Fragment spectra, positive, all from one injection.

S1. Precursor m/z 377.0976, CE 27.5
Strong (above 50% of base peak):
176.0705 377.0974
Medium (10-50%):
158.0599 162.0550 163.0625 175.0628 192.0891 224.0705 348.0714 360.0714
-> Ion formula probably C17H17N2O8+. (p = 0.55).
Peaks: 377.0974 = C17H17N2O8+ (precursor); 360.0714 = C17H14NO8+ (NH3 lost); 348.0714 = C16H14NO8+ (CH3N lost); 224.0705 = C14H10NO2+; 192.0891 = C10H12N2O2+•; 176.0705 = C10H10NO2+; 175.0628 = C10H9NO2+•; 163.0625 = C9H9NO2+•; 162.0550 = C9H8NO2+; 158.0599 = C10H8NO+

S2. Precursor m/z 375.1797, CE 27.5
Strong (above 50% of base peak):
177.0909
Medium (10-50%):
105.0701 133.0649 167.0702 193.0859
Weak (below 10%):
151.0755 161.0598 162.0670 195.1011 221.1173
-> The ion is C21H27O6+. (p = 0.97).
Peaks: 221.1173 = C13H17O3+; 195.1011 = C11H15O3+; 193.0859 = C11H13O3+; 177.0909 = C11H13O2+; 167.0702 = C9H11O3+; 161.0598 = C10H9O2+; 151.0755 = C9H11O2+; 133.0649 = C9H9O+; 105.0701 = C8H9+

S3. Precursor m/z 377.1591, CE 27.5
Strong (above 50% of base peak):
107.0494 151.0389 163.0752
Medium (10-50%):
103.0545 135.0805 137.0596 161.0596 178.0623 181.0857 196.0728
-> The ion is C20H25O7+. (p = 1.00).
Peaks: 196.0728 = C10H12O4+•; 181.0857 = C10H13O3+; 178.0623 = C10H10O3+•; 163.0752 = C10H11O2+; 161.0596 = C10H9O2+; 151.0389 = C8H7O3+; 137.0596 = C8H9O2+; 135.0805 = C9H11O+; 107.0494 = C7H7O+; 103.0545 = C8H7+
